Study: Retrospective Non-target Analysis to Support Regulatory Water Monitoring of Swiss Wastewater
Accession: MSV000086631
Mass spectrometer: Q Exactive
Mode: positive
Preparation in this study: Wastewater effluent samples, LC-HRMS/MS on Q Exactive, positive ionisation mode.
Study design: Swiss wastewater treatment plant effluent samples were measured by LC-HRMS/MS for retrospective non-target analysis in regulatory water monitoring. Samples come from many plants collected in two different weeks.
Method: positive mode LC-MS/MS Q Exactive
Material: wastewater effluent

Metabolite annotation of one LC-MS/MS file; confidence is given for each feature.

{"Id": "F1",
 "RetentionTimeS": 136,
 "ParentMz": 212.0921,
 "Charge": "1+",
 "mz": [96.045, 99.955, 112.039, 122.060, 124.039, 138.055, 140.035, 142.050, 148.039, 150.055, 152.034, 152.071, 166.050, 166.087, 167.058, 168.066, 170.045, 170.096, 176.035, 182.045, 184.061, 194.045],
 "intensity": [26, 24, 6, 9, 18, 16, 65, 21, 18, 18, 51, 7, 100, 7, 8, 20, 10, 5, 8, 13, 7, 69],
 "ion": ["C5H6NO+", "", "C5H6NO2+", "C7H8NO+", "C6H6NO2+", "C7H8NO2+", "C6H6NO3+", "C6H8NO3+", "C8H6NO2+", "C8H8NO2+", "C7H6NO3+", "C8H10NO2+", "C8H8NO3+", "C9H12NO2+", "", "C8H10NO3+", "C7H8NO4+", "", "", "C8H8NO4+", "C8H10NO4+", ""]}
Result: Composition C10H14NO4+; not identified further. (p = 0.99)

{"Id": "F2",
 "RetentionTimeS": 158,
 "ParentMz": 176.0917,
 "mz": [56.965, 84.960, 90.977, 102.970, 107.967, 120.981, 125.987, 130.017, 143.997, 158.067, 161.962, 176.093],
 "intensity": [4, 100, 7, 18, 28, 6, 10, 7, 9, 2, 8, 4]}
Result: Unknown.

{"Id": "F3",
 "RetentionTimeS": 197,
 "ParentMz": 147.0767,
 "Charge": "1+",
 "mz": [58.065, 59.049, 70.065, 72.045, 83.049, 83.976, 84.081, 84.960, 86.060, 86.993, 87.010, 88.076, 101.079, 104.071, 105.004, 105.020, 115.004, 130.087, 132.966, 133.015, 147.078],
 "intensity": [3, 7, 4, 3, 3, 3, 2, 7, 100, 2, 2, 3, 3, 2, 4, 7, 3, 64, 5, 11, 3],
 "ion": ["", "C3H7O+", "C4H8N+", "", "", "", "", "", "C4H8NO+", "", "", "", "", "", "", "", "", "", "", "", "precursor"]}
Result: C5H11N2O3+; most likely C5H10N2O3 as [M+H]+. No structure assigned. (p = 0.94)

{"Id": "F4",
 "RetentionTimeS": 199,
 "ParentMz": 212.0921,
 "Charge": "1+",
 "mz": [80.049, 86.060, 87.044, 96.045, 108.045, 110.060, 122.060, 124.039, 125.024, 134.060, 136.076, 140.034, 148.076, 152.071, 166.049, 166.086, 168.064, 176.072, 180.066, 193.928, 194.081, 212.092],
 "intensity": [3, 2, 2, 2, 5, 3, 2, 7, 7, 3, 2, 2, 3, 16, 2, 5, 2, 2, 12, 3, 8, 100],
 "ion": ["C5H6N+", "C4H8NO+", "C4H7O2+", "C5H6NO+", "C6H6NO+", "C6H8NO+", "C7H8NO+", "C6H6NO2+", "C6H5O3+", "C8H8NO+", "C8H10NO+", "C6H6NO3+", "C9H10NO+", "C8H10NO2+", "C8H8NO3+", "C9H12NO2+", "", "C10H10NO2+", "C9H10NO3+", "", "C10H12NO3+", "precursor"]}
Result: Composition C10H14NO4+; not identified further. (p = 0.95)

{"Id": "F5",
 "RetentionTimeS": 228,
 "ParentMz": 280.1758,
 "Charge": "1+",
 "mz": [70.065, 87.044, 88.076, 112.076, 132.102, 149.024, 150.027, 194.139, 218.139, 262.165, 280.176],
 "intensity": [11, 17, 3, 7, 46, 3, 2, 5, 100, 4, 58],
 "ion": ["C4H8N+", "C4H7O2+", "", "C6H10NO+", "C6H14NO2+", "", "", "C8H20NO4+", "C10H20NO4+", "C12H24NO5+", "precursor"]}
Result: Formula C12H25NO6 ([M+H]+), rings plus double bonds: 1. No structure assigned.

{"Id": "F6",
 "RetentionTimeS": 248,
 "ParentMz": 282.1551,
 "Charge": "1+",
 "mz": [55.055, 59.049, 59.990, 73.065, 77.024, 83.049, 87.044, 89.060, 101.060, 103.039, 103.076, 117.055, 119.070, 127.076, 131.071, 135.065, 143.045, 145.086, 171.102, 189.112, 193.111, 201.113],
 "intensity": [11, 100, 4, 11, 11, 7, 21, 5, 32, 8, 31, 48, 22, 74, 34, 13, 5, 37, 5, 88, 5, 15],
 "ion": ["C4H7+", "C3H7O+", "", "C4H9O+", "C2H5O3+", "C5H7O+", "C4H7O2+", "C4H9O2+", "C5H9O2+", "C4H7O3+", "C5H11O2+", "C5H9O3+", "C5H11O3+", "C7H11O2+", "C6H11O3+", "C5H11O4+", "", "C7H13O3+", "C9H15O3+", "C9H17O4+", "", "C10H17O4+"]}
Result: C11H24NO7+; most likely C11H20O7 as [M+NH4]+. No structure assigned. (p = 0.97)

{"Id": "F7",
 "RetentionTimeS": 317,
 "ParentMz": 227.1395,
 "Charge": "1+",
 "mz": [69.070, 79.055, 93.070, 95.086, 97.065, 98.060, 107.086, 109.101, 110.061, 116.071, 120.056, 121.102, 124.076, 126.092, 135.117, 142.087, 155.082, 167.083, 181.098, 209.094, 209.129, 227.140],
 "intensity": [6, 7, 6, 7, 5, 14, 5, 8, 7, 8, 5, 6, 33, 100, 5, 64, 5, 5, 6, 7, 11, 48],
 "ion": ["C5H9+", "C6H7+", "C7H9+", "C7H11+", "C6H9O+", "C5H8NO+", "C8H11+", "C8H13+", "C6H8NO+", "C5H10NO2+", "", "C9H13+", "C7H10NO+", "C7H12NO+", "C10H15+", "C7H12NO2+", "C7H11N2O2+", "C8H11N2O2+", "C9H13N2O2+", "", "C11H17N2O2+", "precursor"]}
Result: C11H19N2O3+; most likely C11H18N2O3 as [M+H]+. No structure assigned. (p = 0.80).
Ranked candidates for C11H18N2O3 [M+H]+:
- 34% O=C1CCCN1CCCN1CC(O)CC1=O
- 66% none of these

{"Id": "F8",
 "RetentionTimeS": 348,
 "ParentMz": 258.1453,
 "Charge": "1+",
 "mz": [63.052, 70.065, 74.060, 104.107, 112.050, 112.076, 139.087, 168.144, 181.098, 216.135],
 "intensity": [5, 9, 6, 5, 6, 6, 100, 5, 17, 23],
 "ion": ["", "C4H8N+", "C3H8NO+", "C5H14NO+", "C4H6N3O+", "C6H10NO+", "C7H11N2O+", "", "C9H13N2O2+", "C9H18N3O3+"]}
Result: Best formula C11H19N3O4 as [M+H]+; not identified further.

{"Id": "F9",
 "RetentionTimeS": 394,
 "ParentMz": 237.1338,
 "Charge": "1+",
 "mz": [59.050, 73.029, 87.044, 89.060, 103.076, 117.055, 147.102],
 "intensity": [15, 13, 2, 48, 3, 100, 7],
 "ion": ["C3H7O+", "C3H5O2+", "", "C4H9O2+", "", "C5H9O3+", "C7H15O3+"]}
Result: C10H21O6+; most likely C10H20O6 as [M+H]+. No structure assigned. (p = 0.99).
Ranked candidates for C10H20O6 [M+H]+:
- 14% methyl 2-[2-[2-(2-methoxyethoxy)ethoxy]ethoxy]acetate, COCCOCCOCCOCC(=O)OC
- 86% none of these

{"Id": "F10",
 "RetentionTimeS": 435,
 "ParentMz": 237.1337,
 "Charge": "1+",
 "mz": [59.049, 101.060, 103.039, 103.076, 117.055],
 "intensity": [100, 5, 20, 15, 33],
 "ion": ["C3H7O+", "C5H9O2+", "C4H7O3+", "C5H11O2+", "C5H9O3+"]}
Result: C10H21O6+; most likely C10H20O6 as [M+H]+. No structure assigned. (p = 0.99).
Ranked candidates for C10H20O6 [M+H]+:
- 11% 2-methoxyethyl 2-[2-(2-methoxyethoxy)ethoxy]acetate, COCCOCCOCC(=O)OCCOC
- 7% methyl 2-[2-[2-(2-methoxyethoxy)ethoxy]ethoxy]acetate, COCCOCCOCCOCC(=O)OC
- 82% none of these

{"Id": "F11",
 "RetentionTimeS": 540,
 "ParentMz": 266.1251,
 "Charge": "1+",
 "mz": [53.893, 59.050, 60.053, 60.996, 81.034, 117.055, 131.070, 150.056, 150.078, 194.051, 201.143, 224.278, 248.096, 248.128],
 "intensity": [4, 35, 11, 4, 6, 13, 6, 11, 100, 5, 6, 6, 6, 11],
 "ion": ["", "C3H7O+", "", "", "C5H5O+", "C5H9O3+", "C6H11O3+", "C8H8NO2+", "C6H8N5+", "", "", "", "", ""]}
Result: C11H16N5O3+; most likely C11H15N5O3 as [M+H]+. No structure assigned. (p = 0.95).
Ranked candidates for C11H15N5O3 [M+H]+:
- 25% N6-Methyl-deoxyadenosine, CNc1ncnc2c1ncn2C1CC(O)C(CO)O1
- 3% C=C1NC(N)=Nc2c1ncn2C1CC(O)C(CO)O1
- 72% none of these

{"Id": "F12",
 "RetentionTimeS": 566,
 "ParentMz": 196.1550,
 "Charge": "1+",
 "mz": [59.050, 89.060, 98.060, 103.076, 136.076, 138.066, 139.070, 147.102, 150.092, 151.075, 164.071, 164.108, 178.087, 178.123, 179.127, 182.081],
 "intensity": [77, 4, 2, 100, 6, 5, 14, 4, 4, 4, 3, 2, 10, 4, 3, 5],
 "ion": ["C3H7O+", "C4H9O2+", "", "C5H11O2+", "", "", "", "", "", "", "", "", "", "", "", ""]}
Result: 2-(2-(2-ethoxyethoxy)ethoxy)ethanol, COCCOCCOCCOC or a close isomer (C8H18O4, [M+NH4]+). Likely class: Organooxygen compounds. (p = 0.97).
Ranked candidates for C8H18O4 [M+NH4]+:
- 47% 2-(2-(2-ethoxyethoxy)ethoxy)ethanol, COCCOCCOCCOC
- 53% none of these

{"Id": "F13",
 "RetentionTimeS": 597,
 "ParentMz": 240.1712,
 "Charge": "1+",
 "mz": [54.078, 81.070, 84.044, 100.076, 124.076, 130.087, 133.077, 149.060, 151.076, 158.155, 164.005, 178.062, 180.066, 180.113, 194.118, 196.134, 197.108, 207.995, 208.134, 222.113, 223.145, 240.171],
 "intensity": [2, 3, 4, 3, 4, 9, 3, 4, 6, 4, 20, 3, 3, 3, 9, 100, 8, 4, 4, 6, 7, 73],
 "ion": ["", "", "C4H6NO+", "", "C7H10NO+", "C6H12NO2+", "", "", "C9H11O2+", "", "", "", "", "", "C11H16NO2+", "C11H18NO2+", "", "", "", "", "C12H19N2O2+", "precursor"]}
Result: Composition C12H22N3O2+; not identified further. (p = 0.96)

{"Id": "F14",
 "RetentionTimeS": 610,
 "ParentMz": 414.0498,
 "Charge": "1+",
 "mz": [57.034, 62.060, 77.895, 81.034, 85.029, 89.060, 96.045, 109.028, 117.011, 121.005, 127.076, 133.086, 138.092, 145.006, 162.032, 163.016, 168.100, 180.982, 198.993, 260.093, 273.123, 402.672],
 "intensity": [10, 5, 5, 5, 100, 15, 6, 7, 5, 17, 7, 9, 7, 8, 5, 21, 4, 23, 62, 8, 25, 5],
 "ion": ["C3H5O+", "", "", "C5H5O+", "C4H5O2+", "C4H9O2+", "", "C6H5O2+", "C5H6ClO+", "C4H6ClO2+", "C7H11O2+", "C6H13O3+", "", "C6H6ClO2+", "C6H9ClNO2+", "C6H8ClO3+", "", "C6H7Cl2O2+", "C6H9Cl2O3+", "", "", ""]}
Result: Composition C12H23Cl3NO8+; not identified further. (p = 1.00)

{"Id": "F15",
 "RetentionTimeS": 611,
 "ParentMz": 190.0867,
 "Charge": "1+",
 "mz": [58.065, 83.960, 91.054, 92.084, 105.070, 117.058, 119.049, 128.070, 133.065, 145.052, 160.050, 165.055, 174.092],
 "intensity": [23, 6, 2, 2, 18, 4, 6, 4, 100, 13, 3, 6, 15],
 "ion": ["C3H8N+", "", "", "", "C8H9+", "", "C8H7O+", "", "C9H9O+", "C9H7NO+•", "", "", ""]}
Result: Composition C11H12NO2+; not identified further. (p = 0.98)

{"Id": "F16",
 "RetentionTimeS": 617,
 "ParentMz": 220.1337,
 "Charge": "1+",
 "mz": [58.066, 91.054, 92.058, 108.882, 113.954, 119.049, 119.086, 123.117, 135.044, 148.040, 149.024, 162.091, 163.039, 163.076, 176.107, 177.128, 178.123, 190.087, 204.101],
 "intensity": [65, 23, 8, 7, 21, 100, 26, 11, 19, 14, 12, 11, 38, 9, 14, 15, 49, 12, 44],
 "ion": ["C3H8N+", "C7H7+", "", "", "", "C8H7O+", "C9H11+", "C9H15+", "C8H7O2+", "C8H6NO2+", "", "C10H12NO+", "", "C10H11O2+", "C11H14NO+", "C12H17O+", "C11H16NO+", "C11H12NO2+", ""]}
Result: Composition C13H18NO2+; not identified further. (p = 0.95)

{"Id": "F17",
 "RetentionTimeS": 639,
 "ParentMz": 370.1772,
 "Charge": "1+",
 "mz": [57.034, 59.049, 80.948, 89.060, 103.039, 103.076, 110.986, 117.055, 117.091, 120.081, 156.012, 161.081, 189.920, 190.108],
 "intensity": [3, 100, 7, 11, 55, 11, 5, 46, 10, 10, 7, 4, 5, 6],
 "ion": ["", "C3H7O+", "", "", "C4H7O3+", "C5H11O2+", "", "C5H9O3+", "C6H13O2+", "C8H10N+", "", "C7H13O4+", "", "C8H16NO4+"]}
Result: Tentative composition C20H24N3O4+. (p = 0.58)

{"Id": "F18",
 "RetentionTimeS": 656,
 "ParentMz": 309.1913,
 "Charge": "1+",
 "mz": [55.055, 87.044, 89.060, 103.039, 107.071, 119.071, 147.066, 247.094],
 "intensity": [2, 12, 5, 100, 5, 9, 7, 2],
 "ion": ["", "C4H7O2+", "C4H9O2+", "C4H7O3+", "C4H11O3+", "C5H11O3+", "C6H11O4+", ""]}
Result: C14H29O7+; most likely C14H28O7 as [M+H]+. No structure assigned. (p = 0.91).
Ranked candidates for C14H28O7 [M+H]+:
- 7% 2-[2-[2-[2-(2-butoxyethoxy)ethoxy]ethoxy]ethoxy]acetic acid, CCCCOCCOCCOCCOCCOCC(=O)O
- 5% CCCCOC(=O)COCCOCCOCCOCCO
- 4% CC(C)(C)OC(=O)COCCOCCOCCOCCO
- 84% none of these

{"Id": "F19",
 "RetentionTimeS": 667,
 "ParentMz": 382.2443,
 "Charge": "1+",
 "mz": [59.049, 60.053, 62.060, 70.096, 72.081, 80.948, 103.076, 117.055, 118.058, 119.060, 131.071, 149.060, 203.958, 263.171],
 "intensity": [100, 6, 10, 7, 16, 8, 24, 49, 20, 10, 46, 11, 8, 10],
 "ion": ["C3H7O+", "", "", "", "", "", "C5H11O2+", "C5H9O3+", "", "", "C6H11O3+", "C9H9O2+", "", ""]}
Result: C17H36NO8+; most likely C17H32O8 as [M+NH4]+. No structure assigned. (p = 0.94)

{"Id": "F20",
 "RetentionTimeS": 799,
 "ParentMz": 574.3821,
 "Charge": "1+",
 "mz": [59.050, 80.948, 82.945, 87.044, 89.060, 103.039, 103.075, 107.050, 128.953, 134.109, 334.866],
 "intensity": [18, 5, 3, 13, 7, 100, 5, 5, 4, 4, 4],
 "ion": ["C3H7O+", "", "", "C4H7O2+", "C4H9O2+", "C4H7O3+", "C5H11O2+", "C7H7O+", "", "", ""]}
Result: C26H56NO12+; most likely C26H52O12 as [M+NH4]+. No structure assigned. (p = 0.95)

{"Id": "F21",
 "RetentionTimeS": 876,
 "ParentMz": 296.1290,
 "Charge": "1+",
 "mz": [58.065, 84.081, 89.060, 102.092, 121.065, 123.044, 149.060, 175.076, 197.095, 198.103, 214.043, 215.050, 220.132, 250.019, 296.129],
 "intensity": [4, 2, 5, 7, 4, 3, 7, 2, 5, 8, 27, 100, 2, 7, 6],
 "ion": ["C3H8N+", "", "", "", "", "", "C9H9O2+", "", "", "", "", "", "", "", "precursor"]}
Result: C18H18NO3+ fits the precursor and fragments; [M+H]+ of C18H17NO3. Structure not assigned.

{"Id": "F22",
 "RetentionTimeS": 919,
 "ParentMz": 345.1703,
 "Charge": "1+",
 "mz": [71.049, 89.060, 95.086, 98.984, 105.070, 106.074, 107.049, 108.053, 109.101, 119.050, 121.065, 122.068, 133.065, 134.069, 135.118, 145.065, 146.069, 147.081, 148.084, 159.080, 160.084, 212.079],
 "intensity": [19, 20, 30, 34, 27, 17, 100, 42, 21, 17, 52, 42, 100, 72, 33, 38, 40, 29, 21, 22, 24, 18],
 "ion": ["C4H7O+", "", "C7H11+", "", "C8H9+", "", "C7H7O+", "", "C8H13+", "C8H7O+", "C8H9O+", "", "C9H9O+", "", "C10H15+", "C10H9O+", "", "C10H11O+", "", "C11H11O+", "", ""]}
Result: C20H25O5+; most likely C20H24O5 as [M+H]+. No structure assigned. (p = 0.97)

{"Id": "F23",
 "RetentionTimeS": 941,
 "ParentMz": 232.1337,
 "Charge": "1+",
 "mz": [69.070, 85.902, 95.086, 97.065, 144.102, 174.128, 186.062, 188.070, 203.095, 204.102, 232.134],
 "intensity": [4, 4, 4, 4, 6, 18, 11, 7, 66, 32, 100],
 "ion": ["C5H9+", "", "C7H11+", "C6H9O+", "C7H14NO2+", "C12H16N+", "", "", "C12H13NO2+•", "C12H14NO2+", "precursor"]}
Result: C14H18NO2+; most likely C14H17NO2 as [M+H]+. No structure assigned. (p = 0.97).
Ranked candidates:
- 30% 7-Diethylamino-4-methylcoumarin, CCN(CC)c1ccc2c(C)cc(=O)oc2c1 as [M+H]+
- 5% CCCN1CCOC2c3cc(O)ccc3OCC21 as [M+H-H2O]+
- 65% none of these

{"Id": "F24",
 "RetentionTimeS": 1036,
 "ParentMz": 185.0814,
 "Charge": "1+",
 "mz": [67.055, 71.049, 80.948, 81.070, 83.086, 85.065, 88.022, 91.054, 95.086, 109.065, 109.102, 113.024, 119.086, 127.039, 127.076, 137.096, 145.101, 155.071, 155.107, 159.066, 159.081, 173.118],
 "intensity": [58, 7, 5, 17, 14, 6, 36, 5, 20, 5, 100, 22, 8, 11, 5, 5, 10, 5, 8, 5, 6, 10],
 "ion": ["C5H7+", "C4H7O+", "", "C6H9+", "C6H11+", "C5H9O+", "", "C7H7+", "C7H11+", "C7H9O+", "", "C5H5O3+", "", "C6H7O3+", "C7H11O2+", "", "", "C8H11O3+", "", "C7H11O4+", "", ""]}
Result: Composition C9H13O4+; not identified further. (p = 0.95)
